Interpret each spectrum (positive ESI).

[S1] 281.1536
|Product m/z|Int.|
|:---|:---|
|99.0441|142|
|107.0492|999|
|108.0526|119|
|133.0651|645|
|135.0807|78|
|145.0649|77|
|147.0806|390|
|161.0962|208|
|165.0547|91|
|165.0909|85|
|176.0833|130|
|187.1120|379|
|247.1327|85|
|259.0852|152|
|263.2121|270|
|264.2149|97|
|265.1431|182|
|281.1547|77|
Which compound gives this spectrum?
The ion is C19H21O2+. Observed at 202 s.
Fragment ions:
99.0441 = C5H7O2+
107.0492 = C7H7O+
133.0651 = C9H9O+
135.0807 = C9H11O+
145.0649 = C10H9O+
147.0806 = C10H11O+
161.0962 = C11H13O+
165.0909 = C10H13O2+
176.0833 = C11H12O2+•
187.1120 = C13H15O+ (loss of C6H6O)
281.1547 = C19H21O2+ precursor

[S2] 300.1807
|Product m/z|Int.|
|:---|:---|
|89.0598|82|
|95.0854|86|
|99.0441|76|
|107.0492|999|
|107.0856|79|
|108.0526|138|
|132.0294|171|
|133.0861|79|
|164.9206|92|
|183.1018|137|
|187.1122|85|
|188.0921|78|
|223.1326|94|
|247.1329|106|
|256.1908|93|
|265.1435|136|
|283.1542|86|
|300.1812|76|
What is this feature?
Likely formula C15H22O5 ([M+NH4]+, ion C15H26NO5+). Observed at 200 s.
Fragment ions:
89.0598 = C4H9O2+
95.0854 = C7H11+
99.0441 = C5H7O2+
107.0492 = C7H7O+
107.0856 = C8H11+
133.0861 = C6H13O3+
183.1018 = C10H15O3+
187.1122 = C13H15O+
188.0921 = C8H14NO4+
223.1326 = C13H19O3+ (loss of C2H7NO2)
247.1329 = C15H19O3+ (loss of 2 H2O + NH3)
256.1908 = C14H26NO3+ (loss of CO2)
265.1435 = C15H21O4+ (loss of H2O + NH3)
283.1542 = C15H23O5+ (loss of NH3)
300.1812 = C15H26NO5+ precursor

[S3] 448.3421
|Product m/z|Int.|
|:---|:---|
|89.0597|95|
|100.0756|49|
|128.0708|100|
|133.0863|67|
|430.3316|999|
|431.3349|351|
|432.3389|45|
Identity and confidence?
The ion is C27H46NO4+. Observed at 198 s.
Fragment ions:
100.0756 = C5H10NO+
128.0708 = C6H10NO2+
430.3316 = C27H44NO3+ (loss of H2O)

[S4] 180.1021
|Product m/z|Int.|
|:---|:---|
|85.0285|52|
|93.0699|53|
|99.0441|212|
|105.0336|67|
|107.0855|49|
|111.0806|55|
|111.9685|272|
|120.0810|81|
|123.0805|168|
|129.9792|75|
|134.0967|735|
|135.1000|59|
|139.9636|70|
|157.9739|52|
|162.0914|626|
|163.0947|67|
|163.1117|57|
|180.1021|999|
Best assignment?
Likely formula C10H13NO2 ([M+H]+, ion C10H14NO2+). Observed at 197 s.
Fragment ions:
85.0285 = C4H5O2+ (loss of C6H9N)
93.0699 = C7H9+ (loss of C3H5NO2)
99.0441 = C5H7O2+ (loss of C5H7N)
105.0336 = C7H5O+ (loss of C3H9NO)
107.0855 = C8H11+ (loss of C2H3NO2)
111.0806 = C7H11O+ (loss of C3H3NO)
120.0810 = C8H10N+ (loss of C2H4O2)
123.0805 = C8H11O+ (loss of C2H3NO)
134.0967 = C9H12N+ (loss of CH2O2)
162.0914 = C10H12NO+ (loss of H2O)
180.1021 = C10H14NO2+ precursor

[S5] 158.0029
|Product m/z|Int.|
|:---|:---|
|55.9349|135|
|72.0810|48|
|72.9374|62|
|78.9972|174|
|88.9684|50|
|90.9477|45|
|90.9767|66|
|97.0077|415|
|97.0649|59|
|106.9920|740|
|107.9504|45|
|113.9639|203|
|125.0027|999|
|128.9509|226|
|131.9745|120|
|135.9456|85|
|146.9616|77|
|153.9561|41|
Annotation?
Unassigned. Observed at 196 s.

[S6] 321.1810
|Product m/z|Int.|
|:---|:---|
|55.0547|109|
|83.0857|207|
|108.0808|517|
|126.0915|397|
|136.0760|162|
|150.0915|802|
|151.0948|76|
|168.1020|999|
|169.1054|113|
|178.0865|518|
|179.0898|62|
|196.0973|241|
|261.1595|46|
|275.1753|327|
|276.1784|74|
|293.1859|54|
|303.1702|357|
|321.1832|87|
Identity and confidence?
Likely formula C17H24N2O4 ([M+H]+, ion C17H25N2O4+). Observed at 199 s.
Fragment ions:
55.0547 = C4H7+
83.0857 = C6H11+
108.0808 = C7H10N+
126.0915 = C7H12NO+
136.0760 = C8H10NO+
150.0915 = C9H12NO+
168.1020 = C9H14NO2+
178.0865 = C10H12NO2+
196.0973 = C10H14NO3+
261.1595 = C15H21N2O2+ (loss of C2H4O2)
275.1753 = C16H23N2O2+ (loss of CH2O2)
293.1859 = C16H25N2O3+ (loss of CO)
303.1702 = C17H23N2O3+ (loss of H2O)
321.1832 = C17H25N2O4+ precursor

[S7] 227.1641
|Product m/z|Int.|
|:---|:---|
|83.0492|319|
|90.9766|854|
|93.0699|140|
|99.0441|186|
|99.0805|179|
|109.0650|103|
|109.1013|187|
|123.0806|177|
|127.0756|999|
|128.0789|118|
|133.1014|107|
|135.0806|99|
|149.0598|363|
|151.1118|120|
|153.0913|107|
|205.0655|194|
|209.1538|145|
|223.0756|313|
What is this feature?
Likely formula C13H22O3 ([M+H]+, ion C13H23O3+). Observed at 202 s.
Fragment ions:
83.0492 = C5H7O+
93.0699 = C7H9+
99.0441 = C5H7O2+
99.0805 = C6H11O+
109.0650 = C7H9O+
109.1013 = C8H13+
123.0806 = C8H11O+
127.0756 = C7H11O2+
133.1014 = C10H13+ (loss of C3H10O3)
151.1118 = C10H15O+ (loss of C3H8O2)
153.0913 = C9H13O2+ (loss of C4H10O)
209.1538 = C13H21O2+ (loss of H2O)

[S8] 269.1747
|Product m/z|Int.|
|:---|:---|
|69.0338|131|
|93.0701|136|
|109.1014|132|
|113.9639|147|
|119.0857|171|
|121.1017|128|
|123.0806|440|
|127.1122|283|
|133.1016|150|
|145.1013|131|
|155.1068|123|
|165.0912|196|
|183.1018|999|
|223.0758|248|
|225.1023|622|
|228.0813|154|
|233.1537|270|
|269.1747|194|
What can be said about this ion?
The ion is C15H25O4+. Observed at 201 s.
Fragment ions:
69.0338 = C4H5O+
93.0701 = C7H9+
109.1014 = C8H13+
119.0857 = C9H11+
121.1017 = C9H13+
123.0806 = C8H11O+
127.1122 = C8H15O+
133.1016 = C10H13+
145.1013 = C11H13+
155.1068 = C9H15O2+
165.0912 = C10H13O2+
183.1018 = C10H15O3+ (loss of C5H10O)
233.1537 = C15H21O2+ (loss of 2 H2O)
269.1747 = C15H25O4+ precursor
